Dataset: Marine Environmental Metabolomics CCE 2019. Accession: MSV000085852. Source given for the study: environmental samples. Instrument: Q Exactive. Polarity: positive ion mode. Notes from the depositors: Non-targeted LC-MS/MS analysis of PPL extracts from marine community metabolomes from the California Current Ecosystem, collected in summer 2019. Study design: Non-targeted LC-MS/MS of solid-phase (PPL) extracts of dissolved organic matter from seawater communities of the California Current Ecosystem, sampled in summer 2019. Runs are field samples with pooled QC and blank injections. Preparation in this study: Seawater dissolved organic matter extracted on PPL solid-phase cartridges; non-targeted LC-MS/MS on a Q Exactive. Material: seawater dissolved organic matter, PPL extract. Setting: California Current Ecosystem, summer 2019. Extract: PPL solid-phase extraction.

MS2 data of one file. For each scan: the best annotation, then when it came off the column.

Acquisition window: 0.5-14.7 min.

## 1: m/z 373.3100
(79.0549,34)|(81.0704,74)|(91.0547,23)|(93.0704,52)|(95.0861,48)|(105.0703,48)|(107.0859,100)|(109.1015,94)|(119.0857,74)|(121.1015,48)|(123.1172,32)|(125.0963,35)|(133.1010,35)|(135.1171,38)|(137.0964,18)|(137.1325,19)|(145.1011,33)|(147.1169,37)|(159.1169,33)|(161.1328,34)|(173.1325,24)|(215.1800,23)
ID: Composition C25H41O2+; not identified further. Retention time: 675 s.
Annotated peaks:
  m/z 79.0549 C6H7+
  m/z 81.0704 C6H9+
  m/z 91.0547 C7H7+
  m/z 93.0704 C7H9+
  m/z 95.0861 C7H11+
  m/z 105.0703 C8H9+
  m/z 107.0859 C8H11+
  m/z 109.1015 C8H13+
  m/z 119.0857 C9H11+
  m/z 121.1015 C9H13+
  m/z 123.1172 C9H15+
  m/z 125.0963 C8H13O+
  m/z 133.1010 C10H13+
  m/z 135.1171 C10H15+
  m/z 137.0964 C9H13O+
  m/z 137.1325 C10H17+
  m/z 147.1169 C11H15+
  m/z 159.1169 C12H15+
  m/z 161.1328 C12H17+
  m/z 173.1325 C13H17+
  m/z 215.1800 C16H23+

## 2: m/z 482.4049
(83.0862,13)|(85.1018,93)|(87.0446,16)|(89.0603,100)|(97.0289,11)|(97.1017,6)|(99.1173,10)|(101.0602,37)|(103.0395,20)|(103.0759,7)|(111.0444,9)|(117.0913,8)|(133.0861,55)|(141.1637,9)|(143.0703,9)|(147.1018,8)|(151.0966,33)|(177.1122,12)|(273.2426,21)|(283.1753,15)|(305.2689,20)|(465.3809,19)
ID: C25H56NO7+; most likely C25H52O7 as [M+NH4]+. No structure assigned. Likely class: Organooxygen compounds. Retention time: 647 s.
Annotated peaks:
  m/z 83.0862 C6H11+
  m/z 85.1018 C6H13+
  m/z 87.0446 C4H7O2+
  m/z 97.0289 C5H5O2+
  m/z 97.1017 C7H13+
  m/z 99.1173 C7H15+
  m/z 101.0602 C5H9O2+
  m/z 103.0395 C4H7O3+
  m/z 103.0759 C5H11O2+
  m/z 111.0444 C6H7O2+
  m/z 117.0913 C6H13O2+
  m/z 141.1637 C10H21+
  m/z 143.0703 C7H11O3+
  m/z 147.1018 C7H15O3+
  m/z 151.0966 C6H15O4+
  m/z 283.1753 C12H27O7+
  m/z 305.2689 C17H37O4+
  m/z 465.3809 C25H53O7+ (NH3 lost)

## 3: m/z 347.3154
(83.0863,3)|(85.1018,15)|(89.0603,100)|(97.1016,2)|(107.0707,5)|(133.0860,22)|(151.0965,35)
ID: Composition C20H43O4+; not identified further. Likely class: Organooxygen compounds. Retention time: 679 s.
Annotated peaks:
  m/z 85.1018 C6H13+
  m/z 107.0707 C4H11O3+
  m/z 151.0965 C6H15O4+

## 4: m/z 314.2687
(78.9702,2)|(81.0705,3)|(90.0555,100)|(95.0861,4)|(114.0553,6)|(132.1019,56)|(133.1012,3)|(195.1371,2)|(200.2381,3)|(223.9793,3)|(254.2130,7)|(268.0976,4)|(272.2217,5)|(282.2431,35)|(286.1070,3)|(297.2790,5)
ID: C18H36NO3+; most likely C18H35NO3 as [M+H]+. No structure assigned. Likely class: Carboxylic acids and derivatives. Retention time: 658 s.
Annotated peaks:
  m/z 90.0555 C3H8NO2+
  m/z 95.0861 C7H11+
  m/z 114.0553 C5H8NO2+
  m/z 132.1019 C6H14NO2+
  m/z 254.2130 C15H28NO2+ (C3H8O lost)
  m/z 282.2431 C17H32NO2+ (CH4O lost)

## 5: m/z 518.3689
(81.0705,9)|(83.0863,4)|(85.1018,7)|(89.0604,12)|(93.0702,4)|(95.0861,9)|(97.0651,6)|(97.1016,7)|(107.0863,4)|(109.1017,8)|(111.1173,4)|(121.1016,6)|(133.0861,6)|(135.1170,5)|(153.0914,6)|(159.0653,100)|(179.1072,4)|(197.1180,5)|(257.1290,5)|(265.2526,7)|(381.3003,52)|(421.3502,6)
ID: C27H52NO8+; most likely C27H48O8 as [M+NH4]+. No structure assigned. Retention time: 678 s.
Possible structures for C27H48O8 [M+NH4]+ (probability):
  2,3-diacetyloxypropyl 12-acetyloxyoctadecanoate, CCCCCCC(CCCCCCCCCCC(=O)OCC(COC(C)=O)OC(C)=O)OC(C)=O, p=0.45
  1,3-diacetyloxypropan-2-yl 12-acetyloxyoctadecanoate, CCCCCCC(CCCCCCCCCCC(=O)OC(COC(C)=O)COC(C)=O)OC(C)=O, p=0.07
  CCCCCCCC(CCCCCCCCCC(=O)OCC(COC(C)=O)OC(C)=O)OC(C)=O, p=0.06
  2,3-diacetyloxypropyl 9-acetyloxyoctadecanoate, CCCCCCCCCC(CCCCCCCC(=O)OCC(COC(C)=O)OC(C)=O)OC(C)=O, p=0.04
  1,3-diacetyloxypropan-2-yl 10-acetyloxyoctadecanoate, CCCCCCCCC(CCCCCCCCC(=O)OC(COC(C)=O)COC(C)=O)OC(C)=O, p=0.03
  not listed, p=0.35
Annotated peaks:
  m/z 81.0705 C6H9+
  m/z 83.0863 C6H11+
  m/z 85.1018 C6H13+
  m/z 93.0702 C7H9+
  m/z 95.0861 C7H11+
  m/z 97.0651 C6H9O+
  m/z 97.1016 C7H13+
  m/z 109.1017 C8H13+
  m/z 111.1173 C8H15+
  m/z 121.1016 C9H13+
  m/z 135.1170 C10H15+
  m/z 153.0914 C9H13O2+
  m/z 159.0653 C7H11O4+
  m/z 197.1180 C11H17O3+
  m/z 265.2526 C18H33O+
  m/z 381.3003 C23H41O4+

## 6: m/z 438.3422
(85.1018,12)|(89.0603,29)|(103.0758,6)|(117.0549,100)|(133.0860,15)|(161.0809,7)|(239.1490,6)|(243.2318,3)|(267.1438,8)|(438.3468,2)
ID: C22H48NO7+; most likely C22H44O7 as [M+NH4]+. No structure assigned. Retention time: 655 s.
Possible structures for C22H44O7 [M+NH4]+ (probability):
  CCCCCCCCCCCOCCOCCOCCOCCOCC(=O)OC (in silico), p=0.17
  not listed, p=0.83
Annotated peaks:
  m/z 85.1018 C6H13+
  m/z 89.0603 C4H9O2+
  m/z 103.0758 C5H11O2+
  m/z 117.0549 C5H9O3+
  m/z 133.0860 C6H13O3+
  m/z 161.0809 C7H13O4+
  m/z 239.1490 C10H23O6+
  m/z 267.1438 C11H23O7+
  m/z 438.3468 C22H48NO7+ precursor

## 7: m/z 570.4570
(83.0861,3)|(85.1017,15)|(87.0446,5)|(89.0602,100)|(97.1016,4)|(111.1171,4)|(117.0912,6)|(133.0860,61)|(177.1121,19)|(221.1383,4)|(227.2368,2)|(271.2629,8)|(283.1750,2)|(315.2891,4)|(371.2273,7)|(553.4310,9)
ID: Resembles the [M+NH4]+ spectrum of Polidocanol (CCCCCCCCCCCCOCCOCCOCCOCCOCCOCCOCCOCCOCCO, m/z 600.4681); the precursor differs by -CH2O. That gives C29H60O9 ([M+NH4]+). The scaffold is a hypothesis. Retention time: 663 s.
Annotated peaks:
  m/z 83.0861 C6H11+
  m/z 85.1017 C6H13+
  m/z 87.0446 C4H7O2+
  m/z 89.0602 C4H9O2+
  m/z 97.1016 C7H13+
  m/z 111.1171 C8H15+
  m/z 117.0912 C6H13O2+
  m/z 133.0860 C6H13O3+
  m/z 177.1121 C8H17O4+
  m/z 221.1383 C10H21O5+
  m/z 227.2368 C15H31O+
  m/z 553.4310 C29H61O9+ (NH3 lost)

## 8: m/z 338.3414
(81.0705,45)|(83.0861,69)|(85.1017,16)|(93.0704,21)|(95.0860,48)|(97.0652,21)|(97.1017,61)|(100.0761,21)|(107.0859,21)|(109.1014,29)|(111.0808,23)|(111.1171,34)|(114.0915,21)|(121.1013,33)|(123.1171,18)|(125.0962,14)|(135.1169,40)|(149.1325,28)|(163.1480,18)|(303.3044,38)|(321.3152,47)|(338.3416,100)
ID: Composition C22H44NO+; not identified further. Retention time: 688 s.
Annotated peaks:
  m/z 81.0705 C6H9+
  m/z 83.0861 C6H11+
  m/z 85.1017 C6H13+
  m/z 93.0704 C7H9+
  m/z 95.0860 C7H11+
  m/z 97.0652 C6H9O+
  m/z 97.1017 C7H13+
  m/z 100.0761 C5H10NO+
  m/z 107.0859 C8H11+
  m/z 109.1014 C8H13+
  m/z 111.0808 C7H11O+
  m/z 111.1171 C8H15+
  m/z 114.0915 C6H12NO+
  m/z 121.1013 C9H13+
  m/z 123.1171 C9H15+
  m/z 125.0962 C8H13O+
  m/z 135.1169 C10H15+
  m/z 149.1325 C11H17+
  m/z 163.1480 C12H19+
  m/z 321.3152 C22H41O+ (NH3 lost)
  m/z 338.3416 C22H44NO+ precursor

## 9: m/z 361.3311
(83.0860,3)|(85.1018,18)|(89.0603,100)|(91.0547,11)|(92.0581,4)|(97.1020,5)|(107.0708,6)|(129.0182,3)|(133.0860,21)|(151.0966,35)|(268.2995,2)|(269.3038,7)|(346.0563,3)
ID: C21H45O4+; most likely C21H44O4 as [M+H]+. No structure assigned. Retention time: 694 s.
Possible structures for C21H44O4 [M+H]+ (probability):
  2-[2-(2-pentadecoxyethoxy)ethoxy]ethanol, CCCCCCCCCCCCCCCOCCOCCOCCO, p=0.47
  not listed, p=0.53
Annotated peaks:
  m/z 85.1018 C6H13+
  m/z 91.0547 C7H7+
  m/z 97.1020 C7H13+
  m/z 107.0708 C4H11O3+
  m/z 151.0966 C6H15O4+

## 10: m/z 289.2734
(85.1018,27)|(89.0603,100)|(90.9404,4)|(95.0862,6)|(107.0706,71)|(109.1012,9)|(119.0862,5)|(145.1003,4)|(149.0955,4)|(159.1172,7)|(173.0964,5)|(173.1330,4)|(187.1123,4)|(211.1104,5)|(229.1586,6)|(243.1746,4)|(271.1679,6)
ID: C17H37O3+; most likely C17H36O3 as [M+H]+. No structure assigned. Retention time: 667 s.
Annotated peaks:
  m/z 85.1018 C6H13+
  m/z 95.0862 C7H11+
  m/z 107.0706 C4H11O3+
  m/z 109.1012 C8H13+

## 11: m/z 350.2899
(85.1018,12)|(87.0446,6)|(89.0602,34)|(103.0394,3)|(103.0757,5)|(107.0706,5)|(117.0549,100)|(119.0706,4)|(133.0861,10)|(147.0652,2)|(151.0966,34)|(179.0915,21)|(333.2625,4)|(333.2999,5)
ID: C18H40NO5+; most likely C18H36O5 as [M+NH4]+. No structure assigned. Likely class: Carboxylic acids and derivatives. Retention time: 659 s.
Possible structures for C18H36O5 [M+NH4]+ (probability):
  CCCCCCCCCCCOCCOCCOCC(=O)OC (in silico), p=0.08
  CCCCCCCCCCCOCCOCCOCCOC=O (in silico), p=0.04
  not listed, p=0.88
Annotated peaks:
  m/z 85.1018 C6H13+
  m/z 87.0446 C4H7O2+
  m/z 103.0757 C5H11O2+
  m/z 107.0706 C4H11O3+
  m/z 117.0549 C5H9O3+
  m/z 119.0706 C5H11O3+
  m/z 151.0966 C6H15O4+
  m/z 179.0915 C7H15O5+

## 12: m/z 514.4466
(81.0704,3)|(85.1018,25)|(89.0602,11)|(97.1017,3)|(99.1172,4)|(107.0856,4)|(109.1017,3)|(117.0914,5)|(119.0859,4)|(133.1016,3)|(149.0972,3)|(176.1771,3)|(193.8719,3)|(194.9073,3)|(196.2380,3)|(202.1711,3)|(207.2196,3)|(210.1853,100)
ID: Precursor ion composition C30H60NO5+; no structure assigned. Retention time: 704 s.
Annotated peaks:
  m/z 85.1018 C6H13+
  m/z 99.1172 C7H15+
  m/z 117.0914 C6H13O2+
  m/z 210.1853 C13H24NO+

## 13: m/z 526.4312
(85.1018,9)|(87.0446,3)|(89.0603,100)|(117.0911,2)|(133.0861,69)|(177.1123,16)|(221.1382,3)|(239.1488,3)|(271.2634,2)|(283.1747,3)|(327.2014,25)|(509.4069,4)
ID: C27H60NO8+; most likely C27H56O8 as [M+NH4]+. No structure assigned. Retention time: 659 s.
Possible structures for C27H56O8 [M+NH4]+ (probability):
  CCCCCCCCCCCCCOCCOCCOCCOCCOCCOCCOCCO, p=0.19
  CCCCCCCCCCCC(C)OCCOCCOCCOCCOCCOCCOCCO (in silico), p=0.10
  not listed, p=0.71
Annotated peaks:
  m/z 85.1018 C6H13+
  m/z 327.2014 C14H31O8+
  m/z 509.4069 C27H57O8+ (NH3 lost)

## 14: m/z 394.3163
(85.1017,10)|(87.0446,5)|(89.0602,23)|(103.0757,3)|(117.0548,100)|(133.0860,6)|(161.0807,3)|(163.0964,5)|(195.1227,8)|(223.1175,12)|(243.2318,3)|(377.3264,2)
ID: C20H44NO6+; most likely C20H40O6 as [M+NH4]+. No structure assigned. Likely class: Carboxylic acids and derivatives. Retention time: 656 s.
Possible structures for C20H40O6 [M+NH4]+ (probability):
  CCCCCCCCCCCOCCOCCOCCOCC(=O)OC (in silico), p=0.12
  not listed, p=0.88
Annotated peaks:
  m/z 85.1017 C6H13+
  m/z 87.0446 C4H7O2+
  m/z 89.0602 C4H9O2+
  m/z 117.0548 C5H9O3+
  m/z 133.0860 C6H13O3+
  m/z 163.0964 C7H15O4+
  m/z 195.1227 C8H19O5+
  m/z 223.1175 C9H19O6+

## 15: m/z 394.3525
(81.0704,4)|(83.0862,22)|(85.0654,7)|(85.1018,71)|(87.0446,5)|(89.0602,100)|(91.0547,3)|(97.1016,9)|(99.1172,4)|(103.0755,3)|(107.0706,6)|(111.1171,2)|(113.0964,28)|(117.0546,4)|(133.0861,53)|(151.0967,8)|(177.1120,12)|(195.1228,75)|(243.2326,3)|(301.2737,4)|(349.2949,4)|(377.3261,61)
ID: C21H48NO5+; most likely C21H44O5 as [M+NH4]+. No structure assigned. Likely class: Organooxygen compounds. Retention time: 649 s.
Possible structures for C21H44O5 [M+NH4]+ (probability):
  2-[2-[2-(2-tridecoxyethoxy)ethoxy]ethoxy]ethanol, CCCCCCCCCCCCCOCCOCCOCCOCCO, p=0.39
  2-[2-[2-[2-(11-methyldodecoxy)ethoxy]ethoxy]ethoxy]ethanol, CC(C)CCCCCCCCCCOCCOCCOCCOCCO, p=0.11
  CCCCCCCCCC(C)CCOCCOCCOCCOCCO (in silico), p=0.03
  not listed, p=0.47
Annotated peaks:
  m/z 83.0862 C6H11+
  m/z 85.0654 C5H9O+
  m/z 85.1018 C6H13+
  m/z 87.0446 C4H7O2+
  m/z 97.1016 C7H13+
  m/z 107.0706 C4H11O3+
  m/z 113.0964 C7H13O+
  m/z 117.0546 C5H9O3+
  m/z 151.0967 C6H15O4+
  m/z 195.1228 C8H19O5+
  m/z 377.3261 C21H45O5+ (NH3 lost)

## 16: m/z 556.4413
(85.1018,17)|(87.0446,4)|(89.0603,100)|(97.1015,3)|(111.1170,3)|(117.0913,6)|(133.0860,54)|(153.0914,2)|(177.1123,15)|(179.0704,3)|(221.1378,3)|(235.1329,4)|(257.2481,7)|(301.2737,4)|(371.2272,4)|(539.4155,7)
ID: Composition C28H62NO9+; not identified further. Likely class: Organooxygen compounds. Retention time: 696 s.
Annotated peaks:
  m/z 85.1018 C6H13+
  m/z 87.0446 C4H7O2+
  m/z 89.0603 C4H9O2+
  m/z 117.0913 C6H13O2+
  m/z 133.0860 C6H13O3+
  m/z 177.1123 C8H17O4+
  m/z 235.1329 C14H19O3+
  m/z 257.2481 C16H33O2+
  m/z 539.4155 C28H59O9+ (NH3 lost)

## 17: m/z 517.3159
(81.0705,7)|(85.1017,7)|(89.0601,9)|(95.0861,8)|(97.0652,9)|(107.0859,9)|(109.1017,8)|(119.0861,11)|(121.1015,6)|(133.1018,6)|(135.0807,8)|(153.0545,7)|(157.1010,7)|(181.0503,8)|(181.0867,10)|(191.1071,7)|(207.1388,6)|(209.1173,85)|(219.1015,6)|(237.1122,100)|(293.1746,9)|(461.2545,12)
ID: Composition C30H45O7+; not identified further. Retention time: 662 s.
Annotated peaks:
  m/z 81.0705 C6H9+
  m/z 85.1017 C6H13+
  m/z 95.0861 C7H11+
  m/z 97.0652 C6H9O+
  m/z 107.0859 C8H11+
  m/z 109.1017 C8H13+
  m/z 119.0861 C9H11+
  m/z 121.1015 C9H13+
  m/z 133.1018 C10H13+
  m/z 135.0807 C9H11O+
  m/z 153.0545 C8H9O3+
  m/z 157.1010 C12H13+
  m/z 181.0503 C9H9O4+
  m/z 181.0867 C10H13O3+
  m/z 191.1071 C12H15O2+
  m/z 207.1388 C13H19O2+
  m/z 209.1173 C12H17O3+
  m/z 219.1015 C13H15O3+
  m/z 237.1122 C13H17O4+
  m/z 461.2545 C26H37O7+ (C4H8 lost)

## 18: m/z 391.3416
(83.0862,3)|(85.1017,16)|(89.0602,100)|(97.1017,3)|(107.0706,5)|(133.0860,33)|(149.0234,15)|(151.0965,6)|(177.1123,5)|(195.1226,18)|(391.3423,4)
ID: Composition C22H47O5+; not identified further. Likely class: Organooxygen compounds. Retention time: 678 s.
Annotated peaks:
  m/z 85.1017 C6H13+
  m/z 107.0706 C4H11O3+
  m/z 151.0965 C6H15O4+
  m/z 195.1226 C8H19O5+
  m/z 391.3423 C22H47O5+ precursor

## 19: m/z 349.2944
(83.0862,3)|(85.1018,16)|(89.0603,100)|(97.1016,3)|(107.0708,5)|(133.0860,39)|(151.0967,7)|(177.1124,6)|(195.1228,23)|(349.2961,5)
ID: C19H41O5+; most likely C19H40O5 as [M+H]+. No structure assigned. Retention time: 647 s.
Possible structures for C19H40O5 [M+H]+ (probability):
  2-[2-[2-(2-undecoxyethoxy)ethoxy]ethoxy]ethanol, CCCCCCCCCCCOCCOCCOCCOCCO, p=0.43
  2-[2-[2-[2-(3-methyldecoxy)ethoxy]ethoxy]ethoxy]ethanol, CCCCCCCC(C)CCOCCOCCOCCOCCO, p=0.06
  2-[2-[2-[2-(2-methyldecoxy)ethoxy]ethoxy]ethoxy]ethanol, CCCCCCCCC(C)COCCOCCOCCOCCO, p=0.05
  2-[2-[2-[2-(9-methyldecoxy)ethoxy]ethoxy]ethoxy]ethanol, CC(C)CCCCCCCCOCCOCCOCCOCCO, p=0.04
  2-[2-[2-[2-(4-methyldecoxy)ethoxy]ethoxy]ethoxy]ethanol, CCCCCCC(C)CCCOCCOCCOCCOCCO, p=0.03
  not listed, p=0.39
Annotated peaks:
  m/z 85.1018 C6H13+
  m/z 107.0708 C4H11O3+
  m/z 151.0967 C6H15O4+
  m/z 195.1228 C8H19O5+
  m/z 349.2961 C19H41O5+ precursor

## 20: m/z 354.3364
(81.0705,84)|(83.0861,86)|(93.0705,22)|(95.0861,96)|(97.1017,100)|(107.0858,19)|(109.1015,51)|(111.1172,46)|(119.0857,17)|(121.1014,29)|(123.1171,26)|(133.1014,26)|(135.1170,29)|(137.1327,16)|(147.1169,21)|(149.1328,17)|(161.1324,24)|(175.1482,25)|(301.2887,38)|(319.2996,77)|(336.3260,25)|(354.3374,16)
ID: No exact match. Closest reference: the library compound, NCCCCCCCCCCCCCCCC(=O)C1CCCCC1 ([M+H]+ 338.3417), shifted by +15.9949 (+O). So [M+H]+ of C22H43NO2. Treat the relationship as a lead only. Retention time: 677 s.
Annotated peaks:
  m/z 81.0705 C6H9+
  m/z 83.0861 C6H11+
  m/z 93.0705 C7H9+
  m/z 95.0861 C7H11+
  m/z 97.1017 C7H13+
  m/z 107.0858 C8H11+
  m/z 109.1015 C8H13+
  m/z 111.1172 C8H15+
  m/z 121.1014 C9H13+
  m/z 123.1171 C9H15+
  m/z 135.1170 C10H15+
  m/z 149.1328 C11H17+
  m/z 319.2996 C22H39O+ (H2O + NH3 lost)
  m/z 354.3374 C22H44NO2+ precursor

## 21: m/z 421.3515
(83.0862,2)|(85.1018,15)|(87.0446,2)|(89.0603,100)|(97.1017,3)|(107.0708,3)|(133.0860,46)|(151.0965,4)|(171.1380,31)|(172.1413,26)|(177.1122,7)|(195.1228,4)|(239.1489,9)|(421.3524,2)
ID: Composition C23H49O6+; not identified further. Likely class: Organooxygen compounds. Retention time: 665 s.
Annotated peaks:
  m/z 85.1018 C6H13+
  m/z 171.1380 C10H19O2+
  m/z 239.1489 C10H23O6+
  m/z 421.3524 C23H49O6+ precursor

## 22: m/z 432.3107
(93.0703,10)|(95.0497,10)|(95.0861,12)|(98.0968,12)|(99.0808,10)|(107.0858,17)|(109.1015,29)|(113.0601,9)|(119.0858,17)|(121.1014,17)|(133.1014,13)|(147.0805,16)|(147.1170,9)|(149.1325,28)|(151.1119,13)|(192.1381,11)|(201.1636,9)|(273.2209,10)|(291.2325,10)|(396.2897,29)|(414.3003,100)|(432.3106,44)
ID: Composition C26H42NO4+; not identified further. Retention time: 684 s.
Annotated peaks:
  m/z 93.0703 C7H9+
  m/z 95.0497 C6H7O+
  m/z 95.0861 C7H11+
  m/z 98.0968 C6H12N+
  m/z 99.0808 C6H11O+
  m/z 107.0858 C8H11+
  m/z 109.1015 C8H13+
  m/z 113.0601 C6H9O2+
  m/z 119.0858 C9H11+
  m/z 121.1014 C9H13+
  m/z 133.1014 C10H13+
  m/z 147.0805 C10H11O+
  m/z 147.1170 C11H15+
  m/z 149.1325 C11H17+
  m/z 151.1119 C10H15O+
  m/z 192.1381 C12H18NO+
  m/z 201.1636 C15H21+
  m/z 291.2325 C19H31O2+
  m/z 396.2897 C26H38NO2+ (2 H2O lost)
  m/z 414.3003 C26H40NO3+ (H2O lost)
  m/z 432.3106 C26H42NO4+ precursor
